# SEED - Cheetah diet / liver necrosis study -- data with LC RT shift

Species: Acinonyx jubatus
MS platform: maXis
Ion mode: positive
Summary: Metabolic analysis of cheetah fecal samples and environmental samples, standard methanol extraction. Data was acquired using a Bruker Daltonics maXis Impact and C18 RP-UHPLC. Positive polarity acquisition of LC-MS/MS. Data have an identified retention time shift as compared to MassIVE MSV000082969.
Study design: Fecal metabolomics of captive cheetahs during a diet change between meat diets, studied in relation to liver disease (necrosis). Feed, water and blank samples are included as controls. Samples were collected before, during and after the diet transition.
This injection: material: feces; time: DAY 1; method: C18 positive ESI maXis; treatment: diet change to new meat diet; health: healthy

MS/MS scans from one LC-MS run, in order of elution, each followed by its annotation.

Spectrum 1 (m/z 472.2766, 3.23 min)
[70.0665]=9, [84.0822]=4, [86.0975]=11 (C5H12N+), [116.0711]=3, [127.0874]=3, [129.1057]=3, [136.0765]=2, [153.1029]=8 (C8H13N2O+), [157.1333]=19 (C8H17N2O+), [171.1125]=6 (C8H15N2O2+), [173.0937]=6, [181.0969]=7 (C9H13N2O2+), [185.1290]=28 (C9H17N2O2+), [186.1311]=5, [187.1078]=100 (C8H15N2O3+), [188.1102]=11, [195.0768]=8 (C9H11N2O3+), [199.1059]=2, [209.0923]=4, [219.1323]=2, [223.0712]=9 (C10H11N2O4+), [270.1470]=9, [286.1747]=5, [288.1562]=13 (C12H22N3O5+), [298.1407]=2, [341.1843]=4
Assignment: Likely formula C21H37N5O7 ([M+H]+, ion C21H38N5O7+). Likely class: Polypeptides.
Chance of each structure for C21H37N5O7 [M+H]+: CC(C)CC(N)C(=O)NC(C)C(=O)NC(C(=O)N1CCCC1C(=O)NC(C)C(=O)O)C(C)O (in silico) 0.08; CCC(C)C(N)C(=O)NC(C)C(=O)NC(C(=O)N1CCCC1C(=O)NC(C)C(=O)O)C(C)O (in silico) 0.03; something else 0.89

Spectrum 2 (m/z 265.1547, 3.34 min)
[70.0664]=3, [71.0716]=3, [72.0839]=3, [84.0828]=3, [103.0543]=13 (C8H7+), [116.0706]=19 (C5H10NO2+), [120.0811]=100 (C8H10N+), [121.0849]=7, [131.0558]=2
Assignment: Likely formula C14H20N2O3 ([M+H]+, ion C14H21N2O3+). Likely class: Carboxylic acids and derivatives.

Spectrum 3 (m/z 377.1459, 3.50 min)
[99.0419]=2, [172.0883]=19 (C12H12O+•), [198.0661]=9 (C11H8N3O+), [200.0809]=6, [216.0769]=12, [243.0880]=100 (C12H11N4O2+ from *n1c2nc(=O)[nH]c(=O)c-2nc2cc(C)c(C)cc21), [244.0905]=14, [245.0924]=3, [359.1355]=7 (C17H19N4O5+), [377.1455]=26 (precursor)
Assignment: C17H20N4O6, seen as [M+H]+. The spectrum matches Riboflavin, Cc1cc2nc3c(=O)[nH]c(=O)nc-3n(CC(O)C(O)C(O)CO)c2cc1C (MSI level 2).

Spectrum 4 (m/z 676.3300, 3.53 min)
[129.1052]=7, [159.0920]=100 (C10H11N2+), [160.0957]=11, [173.0925]=7 (C7H13N2O3+), [173.1287]=8 (C8H17N2O2+), [183.1141]=8 (C9H15N2O2+), [185.0913]=12 (C6H11N5O2+•), [187.1094]=7, [201.1237]=23 (C9H17N2O3+), [203.1028]=86 (C8H15N2O4+), [204.1035]=17, [246.1222]=20, [247.1241]=7, [258.1140]=7 (C15H16NO3+), [272.1208]=12 (C6H18N5O7+), [274.1177]=20 (C12H14N6O2+•), [290.1346]=29 (C11H20N3O6+), [291.1422]=8 (C9H19N6O5+), [357.1656]=8, [369.1942]=35, [375.1661]=8, [387.2003]=9 (C15H27N6O6+), [446.2377]=8, [456.2225]=12, [474.2366]=22 (C23H32N5O6+), [475.2360]=8, [476.2120]=8, [676.3237]=8 (precursor)
Assignment: Likely formula C31H45N7O10 ([M+H]+, ion C31H46N7O10+). Likely class: Polypeptides.
Chance of each structure for C31H45N7O10 [M+H]+: CC(C)C(N)C(=O)NC(C(=O)NC(Cc1c[nH]c2ccccc12)C(=O)NC(CO)C(=O)N1CCCC1C(=O)NC(CO)C(=O)O)C(C)O (in silico) 0.19; something else 0.81

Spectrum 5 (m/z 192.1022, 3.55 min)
[106.0657]=9 (C7H8N+), [107.0501]=4 (C7H7O+), [107.0722]=8 (C7H9N+•), [108.0812]=25 (C7H10N+), [109.0853]=1, [117.0567]=1, [120.0811]=2, [122.0606]=10 (C7H8NO+), [128.0485]=2, [132.0812]=3 (C9H10N+), [134.0599]=34 (C8H8NO+), [135.0453]=2 (C8H7O2+), [135.0645]=3, [139.0634]=3, [146.0608]=3 (C9H8NO+), [148.0759]=2, [149.0836]=9 (C9H11NO+•), [150.0916]=55 (C9H12NO+), [151.0951]=5, [164.0715]=7 (C9H10NO2+), [174.0920]=5 (C11H12NO+), [181.0736]=18, [182.0758]=1, [192.1020]=100 (precursor)
Assignment: Composition C11H14NO2+; not identified further.

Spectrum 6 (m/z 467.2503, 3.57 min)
[86.0975]=39 (C5H12N+), [87.0996]=6, [120.0813]=100 (C8H10N+), [121.0854]=9, [128.0725]=5, [136.0748]=7, [141.0668]=6 (C6H9N2O2+), [158.0953]=7, [159.0909]=11, [165.1402]=11, [173.1294]=5 (C8H17N2O2+), [176.1075]=56 (C11H14NO+), [186.0928]=14, [187.1438]=67 (C9H19N2O2+), [188.1493]=8, [195.1519]=8, [197.1281]=6 (C10H17N2O2+), [203.1195]=5, [215.1386]=14 (C10H19N2O3+), [219.1334]=16 (C9H19N2O4+), [221.1291]=35 (C12H17N2O2+), [222.1301]=12, [231.1135]=39 (C13H15N2O2+), [232.1193]=13, [249.1234]=24 (C13H17N2O3+), [249.1598]=5 (C14H21N2O2+), [322.2146]=5, [344.1994]=9
Assignment: Likely formula C22H34N4O7 ([M+H]+, ion C22H35N4O7+). Likely class: Polypeptides.
Chance of each structure for C22H34N4O7 [M+H]+: CC(C)CC(NC(=O)C(NC(=O)C(N)Cc1ccccc1)C(C)O)C(=O)NC(CO)C(=O)O (in silico) 0.16; CCC(C)C(NC(=O)C(NC(=O)C(N)Cc1ccccc1)C(C)O)C(=O)NC(CO)C(=O)O (in silico) 0.07; something else 0.77

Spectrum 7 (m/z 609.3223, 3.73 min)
[70.0675]=59, [110.0744]=27, [143.1177]=27 (C7H15N2O+), [187.1476]=29 (C14H19+), [188.1466]=40, [242.1147]=40, [259.1257]=28 (C6H19N4O7+), [271.1793]=100 (C15H24N2NaO+), [316.1061]=32, [326.1848]=46 (C17H25N3NaO2+), [340.1662]=29 (C19H25NaO4+•)
Assignment: Likely formula C26H46N6O9 ([M+Na]+, ion C26H46N6NaO9+). Another ion of the same compound would help confirm this.

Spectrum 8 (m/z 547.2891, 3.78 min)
[70.0662]=13 (C4H8N+), [116.0682]=5, [120.0812]=24 (C8H10N+), [121.0830]=4, [130.0638]=9, [141.1028]=27 (C7H13N2O+), [142.1051]=3, [169.0977]=74 (C8H13N2O2+), [170.1039]=5, [172.0769]=5 (C11H10NO+), [175.0867]=15 (C10H11N2O+), [175.1149]=4, [187.1080]=3, [189.1249]=14, [196.1436]=3, [217.0971]=10 (C12H13N2O2+), [217.1344]=4, [227.1202]=4, [234.1246]=46 (C12H16N3O2+), [235.1255]=5, [262.1156]=9 (C8H16N5O5+), [286.1757]=100 (C13H24N3O4+), [287.1766]=17, [300.1374]=5, [359.1730]=8 (C18H23N4O4+), [443.2290]=5 (C23H31N4O5+), [460.2910]=5 (C24H38N5O4+), [540.3168]=4
Assignment: Likely formula C26H38N6O7 ([M+H]+, ion C26H39N6O7+). Likely class: Polypeptides.
Chance of each structure for C26H38N6O7 [M+H]+: CC(NC(=O)C1CCCN1C(=O)C(Cc1ccccc1)NC(=O)C(N)CC(N)=O)C(=O)NC(C(=O)O)C(C)C (in silico) 0.23; something else 0.77

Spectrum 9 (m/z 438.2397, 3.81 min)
[91.0543]=4, [104.0540]=3, [119.0480]=8, [147.0442]=100 (C9H7O2+ coumaroyl acylium), [148.0476]=7, [203.1187]=6 (C12H15N2O+), [204.1024]=74 (C12H14NO2+ from *CCCNC(=O)C=Cc1ccc(O)cc1), [205.1065]=8, [206.1085]=3, [221.1279]=9 (C12H17N2O2+ from *NCCCNC(=O)C=Cc1ccc(O)cc1), [274.1938]=3, [275.1751]=18 (C16H23N2O2+), [292.2020]=33 (C16H26N3O2+), [293.2060]=11, [421.2083]=4, [438.2388]=7 (precursor)
Assignment: [M+H]+, C25H31N3O4, O=C(C=Cc1ccc(O)cc1)NCCCCNCCCNC(=O)C=Cc1ccc(O)cc1, Dicoumaroyl Spermidine [level 2]. (Benzenoids > Benzene and substituted derivatives)

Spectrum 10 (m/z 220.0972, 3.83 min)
[79.0553]=15 (C6H7+), [91.0559]=21, [103.0548]=44 (C8H7+), [105.0706]=100 (C8H9+), [106.0730]=6, [107.0488]=13 (C7H7O+), [112.9928]=4, [120.0802]=10 (C8H10N+), [128.0614]=9, [129.0703]=24 (C10H9+), [130.0656]=11 (C9H8N+), [143.0725]=3, [144.0829]=10, [147.0449]=7 (C9H7O2+), [156.0807]=24 (C11H10N+), [174.0924]=24 (C11H12NO+)
Assignment: Composition C12H14NO3+; not identified further.

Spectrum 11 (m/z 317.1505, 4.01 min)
[96.0816]=27 (C6H10N+), [106.0656]=8 (C7H8N+), [124.0759]=100 (C7H10NO+), [125.0790]=6, [146.0972]=12 (C10H12N+), [147.0982]=2, [152.0718]=4, [159.0940]=2, [184.0888]=3, [192.1009]=2, [289.1548]=7 (C16H21N2O3+), [317.1466]=3 (precursor)
Assignment: Likely formula C17H20N2O4 ([M+H]+, ion C17H21N2O4+). Likely class: Carboxylic acids and derivatives.

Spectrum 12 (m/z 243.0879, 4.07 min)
[103.0539]=4 (C8H7+), [116.0491]=2, [118.0667]=5, [130.0643]=10, [145.0765]=16 (C9H9N2+), [157.0645]=2, [170.0713]=30 (C10H8N3+), [171.0767]=4, [172.0870]=100 (C10H10N3+), [173.0913]=10, [182.0694]=2, [197.0827]=5 (C11H9N4+), [198.0662]=92 (C11H8N3O+), [199.0674]=10, [200.0804]=12, [216.0770]=54 (C11H10N3O2+), [217.0791]=3, [243.0886]=44 (precursor)
Assignment: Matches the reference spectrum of lumichrome. Formula C12H10N4O2, ion [M+H]+, structure Cc1cc2nc3[nH]c(=O)[nH]c(=O)c3nc2cc1C. Class: Pteridines and derivatives.

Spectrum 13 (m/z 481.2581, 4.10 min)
[85.0291]=50 (C4H5O2+), [126.0223]=58 (C2H8NO3S+), [136.0739]=4, [144.1026]=17 (C7H14NO2+), [149.1327]=31 (C11H17+), [150.1352]=5, [162.1102]=8, [166.1574]=7, [167.1436]=27 (C11H19O+), [177.1312]=4, [180.1027]=5 (C10H14NO2+), [194.1572]=4, [195.1390]=4 (C12H19O2+), [212.1654]=4 (C12H22NO2+), [213.1489]=21 (C12H21O3+), [231.1584]=26, [232.1629]=4, [238.1802]=4, [269.1713]=18 (C10H25N2O6+), [297.1704]=11 (C16H25O5+), [302.1419]=19 (C14H24NO4S+), [315.1810]=4 (C16H27O6+), [320.1507]=8, [355.2595]=16 (C19H35N2O4+), [356.2442]=100 (C19H34NO5+), [357.2461]=25, [359.1302]=4, [481.2582]=90 (precursor)
Assignment: Likely formula C21H40N2O8S ([M+H]+, ion C21H41N2O8S+). Likely class: Fatty Acyls.
Chance of each structure for C21H40N2O8S [M+H]+: C[N+](C)(C)CC(CC(=O)[O-])OC(=O)CCCCCCCCCCC(=O)NCCS(=O)(=O)O (in silico) 0.22; something else 0.78

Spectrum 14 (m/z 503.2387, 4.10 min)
[120.0827]=4, [144.0997]=6, [148.0048]=100 (C2H7NNaO3S+), [149.0056]=8, [150.0013]=5, [159.0917]=4, [166.0138]=4, [189.1228]=4 (C8H17N2O3+), [234.1419]=8, [255.1122]=4 (C15H15N2O2+), [277.1179]=4, [285.1531]=4, [318.1634]=6, [319.1513]=34, [320.1555]=9, [342.0767]=4, [342.1328]=20, [360.1403]=4, [374.1637]=19 (C17H28NO6S+), [381.1562]=7 (C14H30NaO8S+), [444.1635]=29, [445.1689]=9, [503.2407]=42 (precursor)
Assignment: Likely formula C21H40N2O8S ([M+Na]+, ion C21H40N2NaO8S+). Likely class: Fatty Acyls.
Chance of each structure for C21H40N2O8S [M+Na]+: C[N+](C)(C)CC(CC(=O)[O-])OC(=O)CCCCCCCCCCC(=O)NCCS(=O)(=O)O (in silico) 0.22; something else 0.78

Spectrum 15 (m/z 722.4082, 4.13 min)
[86.0971]=39 (C5H12N+), [120.0803]=5 (C8H10N+), [136.0772]=5, [171.1129]=10 (C8H15N2O2+), [182.0791]=5, [199.1818]=26 (C11H23N2O+), [212.1407]=8, [213.1252]=5, [227.1737]=13, [239.0997]=13 (C6H15N4O6+), [240.1351]=75 (C11H18N3O3+), [241.1369]=12, [258.1451]=100 (C11H20N3O4+), [259.1486]=13, [296.2017]=5 (C20H26NO+), [315.1685]=12, [327.2104]=7 (C25H27+), [343.2358]=26, [344.2376]=9, [352.1879]=10, [353.2176]=6, [371.2284]=71, [372.2310]=14, [428.2487]=10, [456.3195]=12, [466.3071]=8 (C28H40N3O3+), [484.3160]=16, [496.3199]=8
Assignment: Likely formula C34H55N7O10 ([M+H]+, ion C34H56N7O10+). Likely class: Polypeptides.

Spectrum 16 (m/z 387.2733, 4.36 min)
[178.1211]=29 (C9H17NNaO+), [196.1303]=3, [205.1313]=100 (C10H18N2NaO+), [206.1333]=12
Assignment: Composition C20H36N4NaO2+; not identified further.

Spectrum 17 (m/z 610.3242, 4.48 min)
[86.0973]=4, [103.0548]=2, [116.0712]=9 (C5H10NO2+), [120.0813]=100 (C8H10N+), [121.0846]=9, [207.1131]=16 (C11H15N2O2+), [217.0977]=17 (C12H13N2O2+), [218.1000]=3, [229.1549]=11 (C11H21N2O3+), [233.1648]=9 (C14H21N2O+), [235.1076]=25 (C12H15N2O3+), [236.1092]=2, [261.1613]=3, [275.1780]=2, [336.1687]=2, [348.1910]=4 (C18H26N3O4+), [364.1656]=43 (C21H22N3O3+), [365.1693]=14, [382.1758]=16 (C21H24N3O4+), [383.1785]=5, [467.2662]=8 (C26H35N4O4+), [468.2680]=3, [495.2592]=6 (C27H35N4O5+)
Assignment: Likely formula C32H43N5O7 ([M+H]+, ion C32H44N5O7+). Likely class: Polypeptides.
Chance of each structure for C32H43N5O7 [M+H]+: CC(C)CC(NC(=O)C(Cc1ccccc1)NC(=O)C(CO)NC(=O)C(N)Cc1ccccc1)C(=O)N1CCCC1C(=O)O (in silico) 0.14; CCC(C)C(NC(=O)C(Cc1ccccc1)NC(=O)C(CO)NC(=O)C(N)Cc1ccccc1)C(=O)N1CCCC1C(=O)O (in silico) 0.10; something else 0.76

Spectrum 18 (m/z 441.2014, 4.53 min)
[117.0338]=8 (C8H5O+), [145.0286]=40 (C9H5O2+), [146.0348]=4, [149.0607]=6 (C9H9O2+), [177.0549]=100 (C10H9O3+), [178.0583]=12, [248.1287]=3 (C14H18NO3+), [265.1566]=6
Assignment: Tentative: Diferuloyl putrescine (C24H28N2O6, [M+H]+), c1(O)ccc(C=CC(=O)NCCCCNC(=O)C=Cc2ccc(O)c(OC)c2)cc1OC, or a close isomer. Belongs to Benzenoids / Phenols.

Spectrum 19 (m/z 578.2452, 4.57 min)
[126.0219]=13 (C2H8NO3S+), [145.1007]=10 (C11H13+), [149.1318]=8 (C11H17+), [159.1160]=9, [161.1309]=6, [199.1503]=6, [201.1668]=8 (C12H25S+), [215.1793]=19 (C16H23+), [227.1382]=8, [227.1813]=7, [245.1550]=6 (C16H21O2+), [247.1729]=8 (C13H27O2S+), [255.1729]=9, [261.1866]=8, [309.2580]=97 (C23H33+), [310.2589]=19, [311.2648]=6, [319.2415]=13 (C24H31+), [337.2525]=44 (C24H33O+), [338.2593]=7, [355.2634]=79 (C24H35O2+), [356.2665]=25, [462.2671]=15, [463.2730]=7, [480.2776]=100 (C26H42NO5S+), [481.2799]=23, [482.2740]=6 (C25H40NO8+), [498.2918]=23
Assignment: Likely formula C26H43NO9S2 ([M+H]+, ion C26H44NO9S2+). Likely class: Steroids and steroid derivatives.
Chance of each structure for C26H43NO9S2 [M+H]+: CC(CCC(=O)NCCS(=O)(=O)O)C1CCC2C3CCC4CC(OS(=O)(=O)O)CCC4(C)C3CC(=O)C12C (in silico) 0.15; something else 0.85

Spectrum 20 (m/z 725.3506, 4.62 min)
[116.0714]=13 (C5H10NO2+), [120.0805]=30 (C8H10N+), [207.1121]=29 (C9H13N5O+•), [217.0973]=24 (C12H13N2O2+), [229.1554]=20 (C11H21N2O3+), [235.1077]=100 (C12H15N2O3+), [236.1075]=15 (C16H14NO+), [263.1025]=54 (C13H15N2O4+), [264.1061]=11, [331.1646]=10, [332.1237]=84 (C16H18N3O5+), [333.1274]=16, [337.1550]=17 (C20H21N2O3+), [348.1912]=14, [350.1353]=53 (C16H20N3O6+), [351.1386]=9, [418.1967]=13, [445.2055]=8 (C17H29N6O8+), [451.1957]=21, [469.2104]=20, [470.2135]=8, [479.1916]=29, [497.2056]=31, [582.2916]=29 (C30H40N5O7+), [583.2944]=9, [592.2755]=9, [610.2869]=29 (C31H40N5O8+), [611.2877]=24
Assignment: Likely formula C36H48N6O10 ([M+H]+, ion C36H49N6O10+).

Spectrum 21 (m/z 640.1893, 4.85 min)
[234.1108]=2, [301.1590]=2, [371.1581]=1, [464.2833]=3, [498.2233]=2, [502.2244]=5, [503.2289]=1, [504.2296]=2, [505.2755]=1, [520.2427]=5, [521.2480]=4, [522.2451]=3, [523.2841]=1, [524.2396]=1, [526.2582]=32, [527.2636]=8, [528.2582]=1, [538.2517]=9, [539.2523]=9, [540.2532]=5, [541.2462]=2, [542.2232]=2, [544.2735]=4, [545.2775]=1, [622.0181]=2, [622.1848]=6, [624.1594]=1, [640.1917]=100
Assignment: Not annotated.

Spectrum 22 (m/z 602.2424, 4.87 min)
[148.0040]=88, [149.0085]=2, [150.0027]=4 (C3H4NO6+), [321.2581]=2, [339.2675]=3, [361.2524]=11, [362.2543]=3, [379.2602]=8, [464.2836]=5, [466.2826]=5, [486.2657]=100 (C25H42O7S+•), [487.2688]=29, [488.2674]=10, [502.2298]=3, [504.2749]=94 (C26H43NNaO5S+), [505.2779]=28, [506.2760]=8, [522.2901]=3
Assignment: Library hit: CC(CCC(=O)NCCS(=O)(=O)O)C1CCC2C3CCC4CC(OS(=O)(=O)O)CCC4(C)C3CC(O)C12C; C26H45NO9S2; [M+Na]+.
